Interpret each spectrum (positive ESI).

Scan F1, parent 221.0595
186.090	100
108.069	91
185.083	87	C10H9N4+ (loss of HCl)
107.061	30	C6H7N2+ (loss of C4H3ClN2)
221.061	16
187.092	11
170.072	10	C10H8N3+ (loss of H2ClN)
169.065	7
159.078	7
109.069	6
81.057	4
160.087	4	C9H10N3+ (loss of CClN)
168.961	3
Call: Likely formula C10H9ClN4 ([M+H]+, ion C10H10ClN4+). RT 0.9 min.
Structure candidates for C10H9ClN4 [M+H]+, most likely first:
- 4-N-(6-chloropyridazin-3-yl)benzene-1,4-diamine, Nc1ccc(Nc2ccc(Cl)nn2)cc1: 19%
- 4-N-(5-chloropyrimidin-2-yl)benzene-1,4-diamine, Nc1ccc(Nc2ncc(Cl)cn2)cc1: 4%
- Nc1ccc(Nc2nccc(Cl)n2)cc1 (in silico): 3%
- not listed: 74%

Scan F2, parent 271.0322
108.045	100	C6H6NO+ (loss of C3H5N3OS2)
156.012	94	C6H6NO2S+ from *S(=O)(=O)c1ccc(N)cc1
92.050	65	C6H6N+ from *c1ccc(N)cc1
116.028	13	C3H6N3S+ (loss of C6H5NO2S)
110.060	7	C6H8NO+ (loss of C3H3N3OS2)
157.015	6
109.048	6
93.053	4
158.009	4
271.032	3	C9H11N4O2S2+ precursor
65.040	3	C5H5+
80.050	3	C5H6N+ (loss of C4H5N3O2S2)
120.056	2	C6H6N3+ (loss of C3H5NO2S2)
Call: [M+H]+, C9H10N4O2S2, Cc1nnc(NS(=O)(=O)c2ccc(N)cc2)s1, sulfamethizole [level 2]. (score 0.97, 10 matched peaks). RT 2.6 min.

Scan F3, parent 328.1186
238.087	100	C15H12NO2+ (loss of C3H6O3)
282.077	58	C16H12NO4+ (loss of C2H6O)
310.109	41	C18H16NO4+ (loss of H2O)
210.056	25	C13H8NO2+ (loss of C5H10O3)
210.092	19	C14H12NO+ (loss of C4H6O4)
239.090	17
182.062	9
212.108	9	C14H14NO+ (loss of C4H4O4)
311.112	9
283.080	8
284.128	7	C17H18NO3+ (loss of CO2)
211.059	4
256.098	4
211.096	4
328.117	4	C18H18NO5+ precursor
Call: Likely formula C18H17NO5 ([M+H]+, ion C18H18NO5+). RT 2.7 min.

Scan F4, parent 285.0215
108.045	100	C6H6NO+ (loss of C4H4ClN3OS)
156.012	83	C6H6NO2S+ from *S(=O)(=O)c1ccc(N)cc1
92.050	71	C6H6N+ from *c1ccc(N)cc1
130.017	11	C4H5ClN3+ from *Nc1ccc(Cl)nn1
109.048	6
110.060	6	C6H8NO+ (loss of C4H2ClN3OS)
157.014	5
93.054	5
132.014	3
65.039	3	C5H5+
80.050	3	C5H6N+
158.008	3
120.056	2	C6H6N3+ (loss of C4H4ClNO2S)
Call: C10H9ClN4O2S, seen as [M+H]+. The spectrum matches Sulfachloropyridazine, O=S(=O)(Nc1ccc(Cl)nn1)c1ccc(N)cc1 (MSI level 2). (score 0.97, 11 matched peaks). RT 3.0 min.

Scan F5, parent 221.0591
186.090	100
185.083	88	C10H9N4+ (loss of HCl)
108.069	86
107.060	25	C6H7N2+ (loss of C4H3ClN2)
221.060	21	C10H10ClN4+ precursor
187.092	8
169.063	8
159.079	5
184.075	5
170.072	5	C10H8N3+ (loss of H2ClN)
81.057	4
79.030	4
80.050	3
160.088	3
109.070	3
158.073	3
168.055	3
185.974	2
203.984	2
Call: Likely formula C10H9ClN4 ([M+H]+, ion C10H10ClN4+). RT 3.0 min.
Structure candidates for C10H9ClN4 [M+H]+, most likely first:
- 4-N-(6-chloropyridazin-3-yl)benzene-1,4-diamine, Nc1ccc(Nc2ccc(Cl)nn2)cc1: 15%
- 4-N-(5-chloropyrimidin-2-yl)benzene-1,4-diamine, Nc1ccc(Nc2ncc(Cl)cn2)cc1: 4%
- Nc1ccc(Nc2nccc(Cl)n2)cc1 (in silico): 3%
- not listed: 78%

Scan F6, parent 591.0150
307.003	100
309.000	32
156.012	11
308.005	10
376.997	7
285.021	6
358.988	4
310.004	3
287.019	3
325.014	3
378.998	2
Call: The ion is C20H18Cl2N8NaO4S2+. Likely class: Benzene and substituted derivatives. RT 3.0 min.

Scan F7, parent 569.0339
156.012	100	C6H6NO2S+
285.021	55
287.018	17
108.045	9	C6H6NO+
286.024	7
157.015	7
92.050	5	C6H6N+
158.008	4
Call: The ion is C20H19Cl2N8O4S2+. Likely class: Benzene and substituted derivatives. RT 3.0 min.

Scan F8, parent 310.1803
215.086	100	C17H11+ (loss of C3H13NO2)
264.176	44	C19H22N+ (loss of CH2O2)
216.093	36
191.085	33	C15H11+ (loss of C5H13NO2)
229.101	27	C18H13+ (loss of C2H11NO2)
233.097	26	C17H13O+ (loss of C3H11NO)
219.118	25	C17H15+ (loss of C3H9NO2)
231.118	25	C18H15+ (loss of C2H9NO2)
205.100	22	C16H13+ (loss of C4H11NO2)
276.176	21
203.087	20
179.083	15
219.081	13
178.078	12
265.178	12
192.086	12
193.101	11	C15H13+ (loss of C5H11NO2)
230.108	11
282.078	10
217.099	10
204.090	10
238.086	10	C15H12NO2+ (loss of C5H12)
91.055	9	C7H7+
232.121	9
247.115	8
131.049	7	C9H7O+ (loss of C11H17NO)
202.078	7
128.064	6
248.118	6
234.103	6
277.169	6
105.068	5	C8H9+
237.116	5
115.052	5
292.169	5	C20H22NO+ (loss of H2O)
153.073	5
Call: The ion is C20H24NO2+. Likely class: Dibenzocycloheptenes. RT 3.7 min.

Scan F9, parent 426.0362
156.012	100	C6H6NO2S+
247.054	17
108.044	14	C6H6NO+
311.015	14
156.081	9	C11H10N+
183.092	7
157.015	6
92.050	6	C6H6N+
116.028	4	C3H6N3S+
158.008	4
312.018	3
329.026	3
Call: Likely formula C15H15N5O4S3 ([M+H]+, ion C15H16N5O4S3+). Likely class: Benzene and substituted derivatives. RT 3.9 min.
Structure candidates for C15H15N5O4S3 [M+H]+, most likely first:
- Cc1nnc(NS(=O)(=O)c2ccc(NS(=O)(=O)c3ccc(N)cc3)cc2)s1 (in silico): 22%
- not listed: 78%

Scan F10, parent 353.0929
156.077	100
134.060	94	C8H8NO+ from *c1ccc(NC(C)=O)cc1
353.092	73	C14H17N4O5S+ precursor
155.068	62
154.062	61
108.045	53	C6H6NO+
198.022	51	C8H8NO3S+ from *S(=O)(=O)c1ccc(NC(C)=O)cc1
287.114	34	C14H15N4O3+ (loss of H2O2S)
162.066	15	C8H8N3O+ (loss of C6H9NO4S)
126.065	15	C5H8N3O+
215.069	12
93.034	11	C6H5O+
288.121	10
125.058	9
157.078	9
173.058	8
230.080	7	C13H12NO3+ (loss of CH5N3O2S)
245.098	7
150.054	7	C8H8NO2+
272.093	7
164.075	7
156.008	6
212.033	6
257.105	6
136.071	6	C3H10N3O3+
218.016	6
163.068	6
294.957	5
Call: [M+H]+, C14H16N4O5S, N(C(C)=O)c1ccc(S(=O)(=O)Nc2nc(OC)cc(OC)n2)cc1, N4-Acetylsulfadimethoxine [level 2]. (Benzene and substituted derivatives). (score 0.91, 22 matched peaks). RT 3.9 min.

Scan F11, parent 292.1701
229.101	100	C18H13+ (loss of C2H9NO)
178.078	38
204.093	31
191.085	29	C15H11+ (loss of C5H11NO)
219.119	25
292.170	24	C20H22NO+ precursor
228.094	23
203.084	19	C16H11+ (loss of C4H11NO)
91.055	15	C7H7+
230.107	11
84.080	11	C5H10N+
217.102	11	C17H13+ (loss of C3H9NO)
247.111	10	C18H15O+ (loss of C2H7N)
232.088	7
205.095	7
141.073	6
220.119	5
274.158	5	C20H20N+ (loss of H2O)
216.095	5
202.079	4
219.080	4	C16H11O+ (loss of C4H11N)
129.069	4	C10H9+ (loss of C10H13NO)
207.081	4
231.110	3
179.085	3
155.048	3
192.089	3
193.102	3
131.048	2
Call: Likely formula C20H21NO ([M+H]+, ion C20H22NO+). RT 3.9 min.
Structure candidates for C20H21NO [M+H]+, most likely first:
- CN(C)CCC=C1c2ccccc2C2OC2c2ccccc21: 25%
- CN(C)CCC=C1c2ccccc2CC(=O)c2ccccc21 (in silico): 11%
- not listed: 64%

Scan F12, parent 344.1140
298.071	100	C16H12NO5+ (loss of C2H6O)
316.082	69	C16H14NO6+ (loss of C2H4)
299.076	18
317.088	12
256.062	3
199.062	3
318.089	2
Call: Likely formula C18H17NO6 ([M+H]+, ion C18H18NO6+). RT 4.1 min.

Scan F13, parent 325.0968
156.012	100	C6H6NO2S+ (loss of C7H11N3O2)
142.062	82	C5H8N3O2+ (loss of C8H9NO2S)
108.045	56	C6H6NO+
170.092	35	C7H12N3O2+ (loss of C6H5NO2S)
92.051	29	C6H6N+
325.095	15	C13H17N4O4S+ precursor
231.089	14
297.068	13
204.009	7
157.015	6
158.008	6
109.049	6
232.040	5
169.085	5
140.046	4
173.056	4
141.055	3
80.051	3
110.060	3	C6H8NO+
143.064	3
125.061	3
Call: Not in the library, but it fragments like sulfacytine (CCn1ccc(NS(=O)(=O)c2ccc(N)cc2)nc1=O) offset by +30.0106 = +CH2O. (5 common, 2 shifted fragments) So [M+H]+ of C13H16N4O4S. The link is tentative. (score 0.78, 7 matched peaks). RT 4.2 min.

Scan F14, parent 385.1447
198.103	100
214.098	63	C12H12N3O+ (loss of C6H9N3OS)
200.119	31	C12H14N3+ (loss of C6H7N3O2S)
199.107	20
204.044	18
385.145	17	C18H21N6O2S+ precursor
215.101	9
124.087	7	C6H10N3+
262.066	6
319.168	6	C18H19N6+ (loss of H2O2S)
186.033	6
186.104	4
201.122	3
122.072	2
263.068	2
Call: Likely formula C18H20N6O2S ([M+H]+, ion C18H21N6O2S+). Likely class: Benzene and substituted derivatives. RT 4.4 min.
Structure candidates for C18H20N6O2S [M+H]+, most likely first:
- Cc1cc(C)nc(Nc2ccc(S(=O)(=O)Nc3nc(C)cc(C)n3)cc2)n1 (in silico): 23%
- not listed: 77%

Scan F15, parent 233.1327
218.109	100
203.086	81	C16H11+ (loss of C2H6)
191.086	76	C15H11+ (loss of C3H6)
233.133	70	C18H17+ precursor
204.093	65
205.101	65	C16H13+ (loss of C2H4)
91.054	51	C7H7+ (loss of C11H10)
217.101	45	C17H13+ (loss of CH4)
117.070	37	C9H9+ (loss of C9H8)
178.079	34
105.071	32	C8H9+ (loss of C10H8)
155.085	31	C12H11+ (loss of C6H6)
192.093	20
190.079	19
115.054	19	C9H7+ (loss of C9H10)
129.071	17	C10H9+ (loss of C8H8)
179.085	15	C14H11+ (loss of C4H6)
202.079	14
141.070	14	C11H9+ (loss of C7H8)
219.113	11
216.094	10
128.062	10
153.069	8	C12H9+ (loss of C6H8)
103.055	8
165.070	7	C13H9+ (loss of C5H8)
189.069	7	C15H9+ (loss of C3H8)
193.096	6
155.062	6
215.086	6
231.118	6
206.104	6
154.079	5
156.088	3
118.074	3
116.059	3
105.046	3
Call: The ion is C18H17+. Likely class: Dibenzocycloheptenes. RT 4.5 min.

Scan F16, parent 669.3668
278.191	100	C20H24N+
279.194	22
233.132	10	C18H17+
234.137	2
Call: The ion is C42H50N2NaO4+. RT 4.5 min.
Structure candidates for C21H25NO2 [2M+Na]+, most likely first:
- CN(C)CCCC1(OC=O)c2ccccc2CCc2ccccc21 (in silico): 15%
- not listed: 85%

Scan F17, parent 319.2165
233.132	100	C18H17+ (loss of C4H10N2)
278.190	89	C20H24N+ (loss of C2H3N)
191.087	71	C15H11+ (loss of C7H16N2)
117.070	54	C9H9+
218.109	38
105.071	33	C8H9+
91.054	28	C7H7+
155.086	27	C12H11+ (loss of C10H16N2)
179.085	25	C14H11+ (loss of C8H16N2)
234.135	25
205.101	24	C16H13+ (loss of C6H14N2)
129.072	23
178.078	17
192.092	16
204.093	16
279.194	14
203.082	11
231.117	8	C18H15+ (loss of C4H12N2)
207.117	7	C16H15+ (loss of C6H12N2)
193.107	7
118.073	7
141.070	6	C11H9+ (loss of C11H18N2)
219.110	6
194.103	5
206.105	5
217.104	4
115.055	4
103.052	3
106.074	3
92.057	3
156.087	3
Call: The ion is C22H27N2+. RT 4.5 min.

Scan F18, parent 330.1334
284.092	100	C16H14NO4+ (loss of C2H6O)
282.078	14	C16H12NO4+ (loss of C2H8O)
285.097	13
300.091	7
302.104	6	C16H16NO5+ (loss of C2H4)
303.111	4
283.079	3
149.062	3
228.103	3
240.068	3
256.096	2
Call: Likely formula C18H19NO5 ([M+H]+, ion C18H20NO5+). RT 4.6 min.

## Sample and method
Sample origin: Homo sapiens
MS platform: maXis
Material: standard mix
Run type: standard
Study: Urine Storage Study 5.16.22
Tags: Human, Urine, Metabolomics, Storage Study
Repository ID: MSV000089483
